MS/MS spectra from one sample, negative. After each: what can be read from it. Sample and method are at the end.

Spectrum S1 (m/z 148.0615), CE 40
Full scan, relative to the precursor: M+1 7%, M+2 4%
120.0667 1000 C4H10NO3- / 70.0298 716 C3H4NO- / 72.0456 221 C3H6NO- / 100.0400 178 C4H6NO2- / 88.0406 155 C3H6NO2- / 86.0252 129 C3H4NO2- / 130.0513 107 C5H8NO3- / 148.0621 100 precursor / 59.0137 51 C2H3O2- / 53.9357 33 / 70.9593 32
Best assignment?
Composition C5H10NO4-; not identified further. Observed at 14.4 min.

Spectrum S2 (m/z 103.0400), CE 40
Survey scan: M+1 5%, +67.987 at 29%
57.0344 1000 C3H5O- / 103.0400 785 precursor / 59.0137 625 C2H3O2- / 85.0298 517 C4H5O2- / 73.0296 272 C3H5O2- / 101.0243 253 / 74.0247 45 / 59.0499 40 C3H7O- / 72.0093 36
What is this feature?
Composition C4H7O3-; not identified further. Observed at 15.0 min.

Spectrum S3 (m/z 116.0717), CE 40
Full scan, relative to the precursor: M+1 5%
116.0717 1000 precursor / 74.0248 37 C2H4NO2- / 54.0725 22
What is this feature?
Composition C5H10NO2-; not identified further. Observed at 14.4 min.

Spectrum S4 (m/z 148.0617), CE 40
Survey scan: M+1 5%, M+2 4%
120.0666 1000 C4H10NO3- / 70.0299 817 C3H4NO- / 72.0455 227 C3H6NO- / 88.0406 193 C3H6NO2- / 86.0253 189 C3H4NO2- / 100.0403 150 C4H6NO2- / 148.0617 122 precursor / 130.0509 101 C5H8NO3-
Which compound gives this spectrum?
Composition C5H10NO4-; not identified further. Observed at 15.6 min.

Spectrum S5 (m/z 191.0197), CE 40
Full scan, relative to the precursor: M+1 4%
111.0087 1000 C5H3O3- / 87.0090 517 C3H3O3- / 85.0298 401 C4H5O2- / 59.0137 392 C2H3O2- / 129.0195 114 C5H5O4- / 130.0874 103 / 154.9982 49 / 117.0192 46 / 81.8815 42 / 157.8694 42 / 73.0295 38 / 57.0789 30
What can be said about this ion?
Level 3: C6H8O7 | [M-H]- | Citric acid or isomer | O=C(O)CC(O)(CC(=O)O)C(=O)O. Observed at 15.1 min.

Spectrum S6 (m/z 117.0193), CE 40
73.0296 1000 C3H5O2- / 59.0136 324 C2H3O2- / 117.0191 261 precursor / 71.0503 235 / 75.0089 159 C2H3O3- / 99.0088 131 C4H3O3- / 74.0250 128 / 72.0090 52 / 75.0285 41
What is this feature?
Composition C4H5O4-; not identified further. Observed at 14.1 min.

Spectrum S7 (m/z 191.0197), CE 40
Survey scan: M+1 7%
111.0088 1000 C5H3O3- / 85.0299 484 C4H5O2- / 87.0090 460 C3H3O3- / 59.0137 397 C2H3O2- acetate or sugar cross-ring ion / 191.0204 64 precursor / 130.0871 64 / 57.0343 50 C3H5O- / 129.0193 46 C5H5O4- / 154.9989 38 / 117.0198 38 / 72.9935 31 / 98.8775 28
What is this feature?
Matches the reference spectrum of Citric acid. Formula C6H8O7, ion [M-H]-, structure O=C(O)CC(O)(CC(=O)O)C(=O)O. Observed at 14.3 min.

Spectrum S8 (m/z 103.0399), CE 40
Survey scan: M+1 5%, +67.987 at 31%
57.0344 1000 C3H5O- / 103.0401 708 precursor / 59.0137 622 C2H3O2- / 85.0298 432 C4H5O2- / 73.0296 315 C3H5O2- / 101.0243 202 / 74.0248 68 / 72.0092 58 / 79.9195 28 / 58.9663 26
Annotation?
Composition C4H7O3-; not identified further. Observed at 14.8 min.

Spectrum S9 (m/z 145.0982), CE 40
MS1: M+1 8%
145.0983 1000 precursor / 101.0608 158 C5H9O2- / 83.0504 136 C5H7O- / 101.0716 37 C4H9N2O- / 99.0814 36 / 118.0304 35 / 57.0343 28 C3H5O- / 138.0916 25 / 53.0596 20
What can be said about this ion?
Ion C6H13N2O2-, likely [M-H]- of C6H14N2O2; structure open. Observed at 14.8 min.

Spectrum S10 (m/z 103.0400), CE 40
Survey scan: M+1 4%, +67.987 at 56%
57.0344 1000 C3H5O- / 59.0137 891 C2H3O2- / 103.0401 842 precursor / 85.0299 465 C4H5O2- / 73.0296 345 C3H5O2- / 101.0241 246 / 72.0092 83 / 74.0249 69 / 57.0588 32
Annotation?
Composition C4H7O3-; not identified further. Observed at 14.0 min.

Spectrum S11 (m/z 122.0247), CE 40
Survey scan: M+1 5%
78.0351 1000 C5H4N- / 122.0248 370 precursor / 79.0383 35
What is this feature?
Ion C6H4NO2-, likely [M-H]- of C6H5NO2; structure open. Observed at 15.8 min.
Possible structures for C6H5NO2 [M-H]- (probability): nicotinic acid, O=C(O)c1cccnc1: 0.26; Isonicotinic acid, O=C(O)c1ccncc1: 0.08; something else: 0.66

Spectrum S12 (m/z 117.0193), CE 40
73.0296 1000 C3H5O2- / 59.0137 405 C2H3O2- / 117.0196 279 precursor / 71.0503 250 / 75.0090 122 C2H3O3- / 74.0248 109 / 72.0091 88 / 99.0089 75 C4H3O3- / 89.0250 55 C3H5O3- / 99.0453 39 / 77.8814 34
What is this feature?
Composition C4H5O4-; not identified further. Observed at 15.1 min.

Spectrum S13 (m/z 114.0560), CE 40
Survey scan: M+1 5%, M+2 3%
114.0560 1000 precursor / 71.0502 35 C4H7O- / 66.0347 30 C4H4N- / 73.0409 24 / 72.0095 21 C2H2NO2- / 72.0882 19 / 53.0549 17
Identity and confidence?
Composition C5H8NO2-; not identified further. Observed at 14.5 min.

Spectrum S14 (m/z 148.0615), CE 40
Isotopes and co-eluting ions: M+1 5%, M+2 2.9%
120.0667 1000 C4H10NO3- / 70.0298 888 C3H4NO- / 72.0455 239 C3H6NO- / 88.0407 180 C3H6NO2- / 86.0251 157 C3H4NO2- / 130.0509 108 C5H8NO3- / 100.0405 108 C4H6NO2- / 148.0621 94 precursor / 59.0137 64 C2H3O2- / 50.0284 36 / 103.9821 35
Best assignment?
Composition C5H10NO4-; not identified further. Observed at 14.6 min.

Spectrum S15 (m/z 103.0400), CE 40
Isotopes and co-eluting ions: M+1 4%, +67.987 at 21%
57.0344 1000 C3H5O- / 103.0400 781 precursor / 59.0137 685 C2H3O2- / 85.0299 512 C4H5O2- / 73.0295 380 C3H5O2- / 101.0243 196 / 74.0248 81 / 84.9190 32
Identity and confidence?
Composition C4H7O3-; not identified further. Observed at 15.2 min.

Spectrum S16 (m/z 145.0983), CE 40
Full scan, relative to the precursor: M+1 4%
145.0983 1000 precursor / 83.0504 142 C5H7O- / 101.0606 121 C5H9O2- / 101.0721 43 C4H9N2O- / 118.0299 39 / 57.0342 34 C3H5O- / 110.9798 30 / 56.9955 30 / 58.0358 24
Annotation?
Ion C6H13N2O2-, likely [M-H]- of C6H14N2O2; structure open. Observed at 15.4 min.

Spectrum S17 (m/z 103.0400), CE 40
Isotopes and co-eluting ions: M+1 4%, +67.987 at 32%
57.0344 1000 C3H5O- / 103.0400 707 precursor / 59.0137 667 C2H3O2- / 85.0298 481 C4H5O2- / 73.0297 270 C3H5O2- / 101.0244 177 / 72.0091 66 / 74.0249 54 / 89.9414 35 / 59.0500 35 / 60.0740 30 / 70.0437 30
Identity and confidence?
Composition C4H7O3-; not identified further. Observed at 14.4 min.

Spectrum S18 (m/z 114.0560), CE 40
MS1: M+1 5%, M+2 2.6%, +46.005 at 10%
114.0560 1000 precursor / 71.0503 58 C4H7O- / 86.0250 33 C3H4NO2- / 73.0410 32 / 59.0138 27 C2H3O2- / 72.0090 23 C2H2NO2-
What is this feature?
Ion C5H8NO2-, likely [M-H]- of C5H9NO2; structure open. Observed at 15.3 min.
Possible structures for C5H9NO2 [M-H]- (probability): Proline, O=C(O)C1CCCN1: 0.18; 3-ethylaziridine-2-carboxylic acid, CCC1NC1C(=O)O: 0.09; N-Allylglycine, C=CCNCC(=O)O: 0.03; something else: 0.70

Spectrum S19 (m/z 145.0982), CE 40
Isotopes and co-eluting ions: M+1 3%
145.0982 1000 precursor / 83.0503 114 C5H7O- / 101.0607 80 C5H9O2- / 56.9956 43 / 57.0343 43 C3H5O- / 59.0134 34 C2H3O2- / 107.8995 31 / 106.0074 28 / 52.9776 24
What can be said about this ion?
Ion C6H13N2O2-, likely [M-H]- of C6H14N2O2; structure open. Observed at 15.6 min.

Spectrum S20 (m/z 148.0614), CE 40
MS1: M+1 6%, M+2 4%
120.0667 1000 C4H10NO3- / 70.0299 838 C3H4NO- / 72.0455 212 C3H6NO- / 86.0251 167 C3H4NO2- / 88.0407 167 C3H6NO2- / 148.0619 138 precursor / 100.0403 131 C4H6NO2- / 130.0506 123 C5H8NO3- / 59.0137 70 C2H3O2- / 130.0874 52 / 78.0394 39 / 131.0766 36 / 74.8734 31
Best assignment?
Composition C5H10NO4-; not identified further. Observed at 15.0 min.

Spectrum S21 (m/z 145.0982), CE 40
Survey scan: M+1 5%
145.0983 1000 precursor / 83.0506 160 C5H7O- / 101.0608 86 C5H9O2- / 101.0717 63 C4H9N2O- / 56.9958 40 / 89.0580 33 / 57.0345 31 C3H5O- / 127.0401 31 / 129.8723 27 / 67.0850 27 / 59.9281 24
Identity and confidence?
Ion C6H13N2O2-, likely [M-H]- of C6H14N2O2; structure open. Observed at 14.6 min.

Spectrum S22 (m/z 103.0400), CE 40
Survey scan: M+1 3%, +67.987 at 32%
57.0344 1000 C3H5O- / 103.0400 765 precursor / 59.0137 597 C2H3O2- / 85.0299 386 C4H5O2- / 73.0295 286 C3H5O2- / 101.0244 192 / 74.0248 69 / 72.0092 35
What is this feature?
Composition C4H7O3-; not identified further. Observed at 14.6 min.

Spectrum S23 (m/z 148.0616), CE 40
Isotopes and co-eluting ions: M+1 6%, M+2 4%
120.0666 1000 C4H10NO3- / 70.0299 927 C3H4NO- / 72.0456 265 C3H6NO- / 88.0407 173 C3H6NO2- / 130.0511 114 C5H8NO3- / 100.0404 113 C4H6NO2- / 86.0252 110 C3H4NO2- / 148.0619 107 precursor / 59.0137 44 C2H3O2- / 95.9757 42 / 128.9458 41 / 65.0967 36
Annotation?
Composition C5H10NO4-; not identified further. Observed at 14.2 min.

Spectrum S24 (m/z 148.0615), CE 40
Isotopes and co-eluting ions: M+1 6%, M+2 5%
120.0665 1000 C4H10NO3- / 70.0298 713 C3H4NO- / 72.0456 205 C3H6NO- / 88.0407 164 C3H6NO2- / 148.0617 146 precursor / 86.0251 141 C3H4NO2- / 100.0402 134 C4H6NO2- / 130.0508 91 C5H8NO3- / 130.0877 37 / 59.0135 37 / 50.9142 34
Identity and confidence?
Composition C5H10NO4-; not identified further. Observed at 14.8 min.

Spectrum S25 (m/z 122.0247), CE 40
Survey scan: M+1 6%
78.0351 1000 C5H4N- / 122.0248 385 precursor / 94.0301 50 C5H4NO- / 105.9203 34 / 55.0248 30
What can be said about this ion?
Ion C6H4NO2-, likely [M-H]- of C6H5NO2; structure open. Observed at 14.6 min.
Possible structures for C6H5NO2 [M-H]- (probability): nicotinic acid, O=C(O)c1cccnc1: 0.30; Isonicotinic acid, O=C(O)c1ccncc1: 0.10; something else: 0.60

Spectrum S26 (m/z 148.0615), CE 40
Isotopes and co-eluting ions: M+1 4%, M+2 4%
120.0666 1000 C4H10NO3- / 70.0299 703 C3H4NO- / 88.0408 208 C3H6NO2- / 72.0454 193 C3H6NO- / 100.0405 148 C4H6NO2- / 86.0252 135 C3H4NO2- / 148.0618 122 precursor / 130.0509 99 C5H8NO3- / 98.0248 46 C4H4NO2- / 130.0877 42 / 59.0137 36 / 55.9590 31 / 53.0295 26
What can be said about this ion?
Composition C5H10NO4-; not identified further. Observed at 15.2 min.

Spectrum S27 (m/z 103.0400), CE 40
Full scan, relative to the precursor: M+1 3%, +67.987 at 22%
57.0344 1000 C3H5O- / 103.0400 828 precursor / 59.0137 707 C2H3O2- / 85.0298 448 C4H5O2- / 73.0296 337 C3H5O2- / 101.0244 240 / 74.0248 60 / 59.0501 48 C3H7O- / 72.0089 40 / 90.0966 39 / 101.0300 38
Annotation?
Composition C4H7O3-; not identified further. Observed at 15.6 min.

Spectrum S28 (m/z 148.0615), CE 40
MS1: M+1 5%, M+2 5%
120.0667 1000 C4H10NO3- / 70.0298 805 C3H4NO- / 72.0454 195 C3H6NO- / 86.0250 165 C3H4NO2- / 88.0407 156 C3H6NO2- / 148.0617 152 precursor / 100.0405 116 C4H6NO2- / 130.0511 102 C5H8NO3- / 84.9334 40 / 90.1196 30
Identity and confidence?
Composition C5H10NO4-; not identified further. Observed at 15.4 min.

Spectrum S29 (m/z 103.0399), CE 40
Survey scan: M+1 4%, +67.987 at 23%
57.0344 1000 C3H5O- / 103.0400 827 precursor / 59.0137 700 C2H3O2- / 85.0298 448 C4H5O2- / 73.0295 343 C3H5O2- / 101.0243 147 / 74.0247 52 / 72.0094 41
Which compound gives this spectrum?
Composition C4H7O3-; not identified further. Observed at 15.4 min.

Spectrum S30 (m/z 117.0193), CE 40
73.0296 1000 C3H5O2- / 117.0195 294 precursor / 59.0137 267 C2H3O2- / 71.0503 222 / 75.0089 182 C2H3O3- / 99.0087 133 C4H3O3- / 74.0248 92 / 72.0093 70 / 89.0242 31 / 76.1083 26
Which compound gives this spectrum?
Composition C4H5O4-; not identified further. Observed at 14.9 min.

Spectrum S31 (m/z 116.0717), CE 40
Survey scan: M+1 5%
116.0717 1000 precursor / 74.0251 50 C2H4NO2- / 73.0728 20 / 56.9624 17
Identity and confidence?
Composition C5H10NO2-; not identified further. Observed at 14.2 min.

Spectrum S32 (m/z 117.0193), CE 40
73.0296 1000 C3H5O2- / 117.0193 342 precursor / 59.0137 271 C2H3O2- / 71.0503 231 / 75.0089 202 C2H3O3- / 74.0249 98 / 99.0086 97 C4H3O3- / 72.0091 81 / 55.0185 34 / 51.9658 27
Annotation?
Composition C4H5O4-; not identified further. Observed at 14.5 min.

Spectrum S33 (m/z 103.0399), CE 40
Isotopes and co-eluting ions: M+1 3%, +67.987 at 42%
57.0344 1000 C3H5O- / 103.0401 738 precursor / 59.0137 652 C2H3O2- / 85.0298 440 C4H5O2- / 101.0243 266 / 73.0296 260 C3H5O2- / 74.0250 60 / 72.0089 51 / 59.0501 41 C3H7O- / 68.8945 32 / 66.9845 30
What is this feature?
Composition C4H7O3-; not identified further. Observed at 14.2 min.

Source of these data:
Organism or sample type: Mus musculus
Acquired on: Thermo Q Exactive Orbitrap
Study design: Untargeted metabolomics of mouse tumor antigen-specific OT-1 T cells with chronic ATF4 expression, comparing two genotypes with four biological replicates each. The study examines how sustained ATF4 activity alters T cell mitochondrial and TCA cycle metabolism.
Material: T cells
Extract: 80% methanol
Sample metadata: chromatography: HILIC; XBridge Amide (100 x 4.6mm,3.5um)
